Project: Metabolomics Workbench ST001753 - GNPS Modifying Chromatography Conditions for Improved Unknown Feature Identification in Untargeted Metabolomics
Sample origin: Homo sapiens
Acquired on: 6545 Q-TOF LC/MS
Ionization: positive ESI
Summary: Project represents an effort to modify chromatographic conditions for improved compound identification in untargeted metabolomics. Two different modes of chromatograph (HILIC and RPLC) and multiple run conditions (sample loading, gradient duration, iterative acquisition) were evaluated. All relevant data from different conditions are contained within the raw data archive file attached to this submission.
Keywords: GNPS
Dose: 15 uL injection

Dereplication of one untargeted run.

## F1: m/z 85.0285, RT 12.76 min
41.0393   15 C3H5+ loss of CO2
43.0177   6 C2H3O+ loss of C2H2O
43.0346   8
44.9980   49 CHO2+ loss of C3H4
56.0496   4
57.0336   73 C3H5O+ loss of CO
67.0184   6 C4H3O+ loss of H2O
83.0664   3
85.0285   100 C4H5O2+ (precursor)
-> Composition C4H5O2+; not identified further. Another ion of the same compound would help confirm this.

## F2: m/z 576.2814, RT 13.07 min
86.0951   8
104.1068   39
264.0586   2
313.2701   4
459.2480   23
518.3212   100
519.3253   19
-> Unknown.

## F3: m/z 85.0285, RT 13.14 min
41.0388   11 C3H5+ loss of CO2
42.0335   3
43.0183   8 C2H3O+ loss of C2H2O
44.9979   36 CHO2+ loss of C3H4
57.0341   70 C3H5O+ loss of CO
70.0599   2
85.0285   100 C4H5O2+ (precursor)
-> Composition C4H5O2+; not identified further. Possibly formed in the source.

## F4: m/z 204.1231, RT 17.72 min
57.0326   6 C3H5O+
60.0807   31 C3H10N+
85.0290   100 C4H5O2+
88.0756   16 C4H10NO+
113.1056   8
144.1001   7
148.0753   8
149.0239   13
204.1264   14
-> Composition C9H18NO4+; not identified further.

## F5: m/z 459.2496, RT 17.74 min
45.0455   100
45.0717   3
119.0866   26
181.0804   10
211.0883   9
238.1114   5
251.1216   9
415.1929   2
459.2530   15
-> No annotation.

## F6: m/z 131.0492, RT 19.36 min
77.0384   42 C6H5+ loss of C3H2O
84.0428   6
91.0546   10
103.0543   100 C8H7+ loss of CO
104.0570   7
-> Composition C9H7O+; not identified further.

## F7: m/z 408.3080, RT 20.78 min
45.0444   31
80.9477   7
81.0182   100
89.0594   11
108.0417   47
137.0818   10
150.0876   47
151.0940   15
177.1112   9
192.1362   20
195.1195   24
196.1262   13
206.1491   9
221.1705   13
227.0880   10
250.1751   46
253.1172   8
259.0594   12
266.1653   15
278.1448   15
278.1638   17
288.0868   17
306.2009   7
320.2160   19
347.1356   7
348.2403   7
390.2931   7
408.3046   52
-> No annotation.

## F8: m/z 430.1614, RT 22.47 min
45.0453   100
59.0601   10 C2H7N2+
94.9507   3
103.0719   4
185.1531   11
293.1118   6
314.1574   3
412.1500   3
430.1602   93 C20H19F3N7O+ (precursor)
-> Formula only (level 4): C20H18F3N7O, [M+H]+.

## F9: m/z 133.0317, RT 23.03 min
41.0389   16 C3H5+ loss of C2H4O2S
44.9801   82 CHS+ loss of C4H8O2
45.0336   17 C2H5O+ loss of C3H4OS
46.9955   29 CH3S+ loss of C4H6O2
49.0113   29 CH5S+ loss of C4H4O2
49.0342   2
53.0386   25 C4H5+ loss of CH4O2S
57.0323   5
58.9948   37 C2H3S+ loss of C3H6O2
61.0114   100 C2H5S+ loss of C3H4O2
62.9309   11
72.0004   3
77.0044   26
85.0080   14
85.0263   8
87.0252   84 C4H7S+ loss of CH2O2
91.0525   2
102.0544   7
117.0677   10
-> Ion C5H9O2S+, likely [M+H]+ of C5H8O2S; structure open.
Candidates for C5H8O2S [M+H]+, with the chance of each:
  3-methylsulfanyloxolan-2-one, CSC1CCOC1=O (23%)
  not listed (77%)

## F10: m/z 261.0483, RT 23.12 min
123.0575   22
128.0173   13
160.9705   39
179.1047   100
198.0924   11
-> No confident match or formula.

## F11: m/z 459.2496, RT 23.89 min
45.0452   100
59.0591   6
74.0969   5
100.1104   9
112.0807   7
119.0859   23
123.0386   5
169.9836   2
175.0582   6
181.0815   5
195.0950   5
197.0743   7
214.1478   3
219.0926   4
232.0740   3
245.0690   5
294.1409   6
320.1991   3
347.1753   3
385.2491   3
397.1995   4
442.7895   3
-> Unassigned.

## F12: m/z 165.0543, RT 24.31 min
42.0339   2
51.0232   3
65.0395   2
68.9964   4
77.0388   26 C6H5+ loss of C3H4O3
81.0711   3
83.0607   9
88.0363   4
91.0539   62 C7H7+ loss of C2H2O3
93.0693   3 C7H9+ loss of C2O3
95.0492   100 C6H7O+ loss of C3H2O2
96.0518   4
103.0559   2
109.0647   8 C7H9O+ loss of C2O2
119.0491   62 C8H7O+ loss of CH2O2
120.0596   3
123.0438   73 C7H7O2+ loss of C2H2O
124.0883   3
130.0293   3
147.0453   4
-> Level 3: related to the [M+H-H2O]+ ion of Tropic acid, O=C(O)C(CO)c1ccccc1, with +O (+15.9949 Da). That gives C9H9O3+. Probably an extra oxygen (hydroxylated or oxidized form); the site is not known. Treat the relationship as a lead only.
